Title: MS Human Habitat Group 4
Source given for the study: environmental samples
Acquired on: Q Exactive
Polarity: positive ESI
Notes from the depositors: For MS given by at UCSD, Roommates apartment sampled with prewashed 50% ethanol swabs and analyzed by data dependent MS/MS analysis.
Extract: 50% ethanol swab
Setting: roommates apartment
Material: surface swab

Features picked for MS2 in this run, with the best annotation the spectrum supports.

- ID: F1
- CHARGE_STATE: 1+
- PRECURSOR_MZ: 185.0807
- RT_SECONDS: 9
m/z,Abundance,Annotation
83.0860,109,C6H11+
85.0289,122,C4H5O2+
88.0220,162,
97.1019,100,C7H13+ (loss of C2O4)
125.0598,367,C7H9O2+ (loss of C2H4O2)
153.0546,999,C8H9O3+ (loss of CH4O)
154.0623,262,C8H10O3+•
157.0514,106,
170.0572,396,C8H10O4+•
185.0807,328,C9H13O4+ (precursor)
Annotation: Ion C9H13O4+, likely [M+H]+ of C9H12O4; structure open. Class: Phenols. Estimated probability 0.98.

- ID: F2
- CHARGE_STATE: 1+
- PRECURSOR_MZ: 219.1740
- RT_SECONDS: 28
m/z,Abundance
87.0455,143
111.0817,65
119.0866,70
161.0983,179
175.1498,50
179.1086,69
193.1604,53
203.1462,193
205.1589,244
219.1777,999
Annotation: No annotation.

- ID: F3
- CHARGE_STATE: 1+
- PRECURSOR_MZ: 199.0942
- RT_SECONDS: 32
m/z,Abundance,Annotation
85.0290,137,C4H5O2+
95.0496,262,C6H7O+
99.0444,191,C5H7O2+
109.0650,131,C7H9O+ (loss of C3H6O3)
128.9508,158,
141.0543,128,C7H9O3+ (loss of C3H6O)
146.9614,124,
154.0882,149,
182.0837,175,
199.0969,999,C10H15O4+ (precursor)
Annotation: The ion is C10H15O4+. Estimated probability 0.90.

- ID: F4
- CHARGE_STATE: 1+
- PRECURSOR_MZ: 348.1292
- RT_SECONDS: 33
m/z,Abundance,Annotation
176.0817,110,C9H10N3O+
188.0818,96,C10H10N3O+
203.0926,155,C10H11N4O+
214.0607,120,C11H8N3O2+
216.0880,489,C10H10N5O+
259.0824,100,C12H11N4O3+ (loss of C3H7NO2)
277.0926,77,C12H13N4O4+ (loss of C3H5NO)
303.1083,498,C14H15N4O4+ (loss of CH3NO)
304.1117,89,
348.1298,999,C15H18N5O5+ (precursor)
Annotation: [M+H]+ of C15H17N5O5: Kinetin Riboside, OCC1OC(n2cnc3c(NCc4ccco4)ncnc32)C(O)C1O, or an isomer much like it. Estimated probability 0.91.
Chance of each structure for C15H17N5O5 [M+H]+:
- 0.48 Kinetin Riboside, OCC1OC(n2cnc3c(NCc4ccco4)ncnc32)C(O)C1O
- 0.06 CC#Cc1nc(N)c2c(C(N)=O)cn(C3OC(CO)C(O)C3O)c2n1
- 0.46 not listed

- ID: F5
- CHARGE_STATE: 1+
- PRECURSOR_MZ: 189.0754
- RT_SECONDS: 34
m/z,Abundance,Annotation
81.0704,104,C6H9+
87.0445,999,C4H7O2+
99.0444,232,C5H7O2+ (loss of C3H6O3)
115.0392,755,C5H7O3+ (loss of C3H6O2)
125.0597,136,C7H9O2+ (loss of CH2O2 + H2O)
144.1018,214,
154.0861,490,
167.9768,100,
172.0966,497,
189.0755,384,C8H13O5+ (precursor)
Annotation: The ion is C8H13O5+. Estimated probability 0.99.

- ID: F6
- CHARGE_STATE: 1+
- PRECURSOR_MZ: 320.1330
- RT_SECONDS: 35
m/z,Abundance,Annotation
85.0289,272,C4H5O2+
97.0289,100,C5H5O2+
109.0286,623,C6H5O2+
125.0234,81,C6H5O3+
127.0391,82,C6H7O3+
141.0545,999,C7H9O3+
142.0580,94,
145.0493,117,C6H9O4+
157.0493,170,C7H9O4+
173.1308,67,
Annotation: Ion C13H22NO8+, likely [M+NH4]+ of C13H18O8; structure open. Class: Organooxygen compounds. Estimated probability 0.99.
Chance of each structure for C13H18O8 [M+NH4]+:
- 0.26 Methoxybenzenediol + O-Hex, COc1cc(O)ccc1OC1OC(CO)C(O)C(O)C1O
- 0.13 COc1cc(O)cc(OC2OC(CO)C(O)C(O)C2O)c1
- 0.12 Tachioside, COc1cc(OC2OC(CO)C(O)C(O)C2O)ccc1O
- 0.07 COc1ccc(O)c(OC2OC(CO)C(O)C(O)C2O)c1
- 0.06 COc1c(O)cccc1OC1OC(CO)C(O)C(O)C1O
- 0.36 not listed

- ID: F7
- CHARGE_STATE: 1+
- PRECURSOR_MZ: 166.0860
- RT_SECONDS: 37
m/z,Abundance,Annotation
103.0545,35,
120.0809,999,C8H10N+ (loss of CH2O2)
121.0842,110,
131.0491,35,
166.0860,41,C9H12NO2+ (precursor)
Annotation: The ion is C9H12NO2+. Class: Carboxylic acids and derivatives. Estimated probability 1.00.

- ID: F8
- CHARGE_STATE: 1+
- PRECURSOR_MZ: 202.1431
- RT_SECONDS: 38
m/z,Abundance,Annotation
86.0606,303,C4H8NO+
86.0970,519,C5H12N+
88.0398,109,C3H6NO2+
88.0762,127,C4H10NO+
99.0444,450,C5H7O2+
132.1019,520,C6H14NO2+ (loss of C4H6O)
139.0752,111,C8H11O2+ (loss of C2H9NO)
156.1383,999,C9H18NO+ (loss of CH2O2)
157.1435,112,
167.0699,124,
Annotation: Ion C10H20NO3+, likely [M+H]+ of C10H19NO3; structure open. Class: Carboxylic acids and derivatives. Estimated probability 0.97.

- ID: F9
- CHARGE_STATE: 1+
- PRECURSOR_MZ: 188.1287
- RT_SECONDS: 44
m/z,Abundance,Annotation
81.0704,95,C6H9+
86.0970,72,C5H12N+
87.0446,62,C4H7O2+
99.0809,49,C6H11O+ (loss of C3H7NO2)
109.0650,50,C7H9O+ (loss of C2H9NO2)
141.0911,56,C8H13O2+ (loss of CH5NO)
142.1226,999,C8H16NO+ (loss of CH2O2)
143.1265,114,
153.0907,54,C9H13O2+ (loss of H2O + NH3)
188.1307,101,
Annotation: The ion is C9H18NO3+. Class: Carboxylic acids and derivatives. Estimated probability 1.00.

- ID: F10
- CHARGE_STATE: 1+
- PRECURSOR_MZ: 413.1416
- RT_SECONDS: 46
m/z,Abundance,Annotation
136.0523,20,C8H8O2+•
140.0683,74,
185.0448,19,C8H9O5+
189.0522,32,C9H10NaO3+
246.1247,31,C15H18O3+•
250.0811,65,C11H15NaO5+•
251.0885,131,C11H16NaO5+
252.0961,22,
282.1443,47,
413.1415,999,C17H26NaO10+ (precursor)
Annotation: Ion C17H26NaO10+, likely [M+Na]+ of C17H26O10; structure open. Estimated probability 0.95.
Chance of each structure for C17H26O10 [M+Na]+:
- 0.48 COc1cc(CC(O)CO)cc(OC)c1OC1OC(CO)C(O)C(O)C1O
- 0.52 not listed

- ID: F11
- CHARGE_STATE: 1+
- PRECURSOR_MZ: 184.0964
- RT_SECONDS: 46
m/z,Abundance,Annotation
87.0446,377,C4H7O2+ (loss of C5H7NO)
97.0652,293,C6H9O+ (loss of C3H5NO2)
98.0604,999,C5H8NO+ (loss of C4H6O2)
109.0651,401,C7H9O+ (loss of C2H5NO2)
121.0650,429,C8H9O+ (loss of CH5NO2)
125.0598,411,C7H9O2+ (loss of C2H5NO)
138.0913,456,C8H12NO+ (loss of CH2O2)
139.0753,346,C8H11O2+ (loss of CH3NO)
166.0861,822,C9H12NO2+ (loss of H2O)
184.0994,427,
Annotation: The ion is C9H14NO3+. Estimated probability 1.00.

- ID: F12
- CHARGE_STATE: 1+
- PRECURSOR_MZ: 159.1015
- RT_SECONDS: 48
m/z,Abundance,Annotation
95.0860,102,C7H11+ (loss of CH2O2 + H2O)
97.0652,999,C6H9O+ (loss of C2H6O2)
98.0685,91,
113.0600,153,C6H9O2+ (loss of C2H6O)
113.9639,275,
128.9509,192,
131.9743,112,
135.9453,103,
141.0909,474,C8H13O2+ (loss of H2O)
146.9612,121,
Annotation: Ion C8H15O3+, likely [M+H]+ of C8H14O3; structure open. Estimated probability 0.96.

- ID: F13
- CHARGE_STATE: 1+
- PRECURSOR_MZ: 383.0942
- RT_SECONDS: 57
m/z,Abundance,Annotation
85.0296,16,
125.0977,17,
127.0408,15,
140.0681,43,
183.1023,18,C10H15O3+
185.0418,177,C6H10NaO5+
221.0419,136,C9H10NaO5+
240.9808,15,
252.0763,16,
383.0944,999,C15H20NaO10+ (precursor)
Annotation: Ion C15H20NaO10+, likely [M+Na]+ of C15H20O10; structure open. Estimated probability 0.97.
Chance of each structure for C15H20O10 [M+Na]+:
- 0.06 Glucosyringic acid, COc1cc(C(=O)O)cc(OC)c1OC1OC(CO)C(O)C(O)C1O
- 0.06 Benzoic acid + 1O, 2MeO, O-Hex, COc1cc(C(=O)OC2OC(CO)C(O)C(O)C2O)cc(OC)c1O
- 0.88 not listed

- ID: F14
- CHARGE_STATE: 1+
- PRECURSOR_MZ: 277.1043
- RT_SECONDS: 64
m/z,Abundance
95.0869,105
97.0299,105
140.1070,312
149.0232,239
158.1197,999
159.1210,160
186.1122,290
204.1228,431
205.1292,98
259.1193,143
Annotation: Unknown.

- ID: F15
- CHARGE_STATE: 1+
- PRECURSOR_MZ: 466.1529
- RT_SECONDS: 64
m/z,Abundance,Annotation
85.0289,270,C4H5O2+
87.0446,540,C4H7O2+
97.0288,553,C5H5O2+
114.0926,123,
115.0392,999,C5H7O3+
127.0401,104,
133.0496,844,C5H9O4+
137.0251,158,
150.0779,184,
155.0339,855,C7H7O4+
Annotation: Ion C18H28NO13+, likely [M+NH4]+ of C18H24O13; structure open. Estimated probability 1.00.
Chance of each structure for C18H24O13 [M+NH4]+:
- 0.13 O=C(OC1OC(COC2OCC(O)(CO)C2O)C(O)C(O)C1O)c1ccc(O)c(O)c1
- 0.04 O=C(O)c1ccc(O)c(OC2OC(COC3OCC(O)(CO)C3O)C(O)C(O)C2O)c1 (in silico)
- 0.04 O=C(O)c1ccc(OC2OC(COC3OCC(O)(CO)C3O)C(O)C(O)C2O)c(O)c1 (in silico)
- 0.79 not listed

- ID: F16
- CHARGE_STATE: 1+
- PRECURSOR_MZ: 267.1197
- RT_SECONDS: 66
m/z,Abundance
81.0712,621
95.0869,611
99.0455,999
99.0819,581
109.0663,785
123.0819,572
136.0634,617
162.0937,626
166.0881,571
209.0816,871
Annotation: No confident match or formula.

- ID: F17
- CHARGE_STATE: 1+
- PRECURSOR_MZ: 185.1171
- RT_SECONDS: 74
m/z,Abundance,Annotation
85.0653,702,C5H9O+
95.0860,613,C7H11+ (loss of C3H6O3)
107.0858,679,C8H11+ (loss of C2H6O3)
109.0651,999,C7H9O+ (loss of C3H8O2)
123.0805,846,
125.0599,848,C7H9O2+ (loss of C3H8O)
125.0962,693,
151.0754,762,C9H11O2+ (loss of CH6O)
163.9401,737,
181.9507,576,
Annotation: The ion is C10H17O3+. Estimated probability 0.99.

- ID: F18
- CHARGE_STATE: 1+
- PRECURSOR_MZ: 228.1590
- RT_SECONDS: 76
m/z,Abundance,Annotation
86.0970,345,
100.1124,893,
109.0651,190,C7H9O+
116.0707,531,
123.0805,999,
151.0389,402,
151.0754,187,C9H11O2+ (loss of C3H11NO)
165.0907,827,C10H13O2+ (loss of C2H9NO)
209.1660,187,
210.1122,215,
Annotation: The ion is C12H22NO3+. Estimated probability 1.00.

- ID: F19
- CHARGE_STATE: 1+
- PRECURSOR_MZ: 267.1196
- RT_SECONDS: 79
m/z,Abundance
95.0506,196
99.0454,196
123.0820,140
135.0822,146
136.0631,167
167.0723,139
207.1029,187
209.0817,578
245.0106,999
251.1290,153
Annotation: Unassigned.

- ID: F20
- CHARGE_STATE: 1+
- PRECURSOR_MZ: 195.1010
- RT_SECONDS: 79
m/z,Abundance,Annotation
89.0602,785,
107.0858,377,C8H11+ (loss of C3H4O3)
131.0856,244,C10H11+ (loss of CH2O2 + H2O)
133.0859,196,
135.0805,293,
137.0596,246,C8H9O2+ (loss of C3H6O)
149.0961,421,C10H13O+ (loss of CH2O2)
151.0752,209,C9H11O2+ (loss of C2H4O)
177.0909,317,C11H13O2+ (loss of H2O)
195.1015,999,C11H15O3+ (precursor)
Annotation: The ion is C11H15O3+. Estimated probability 1.00.
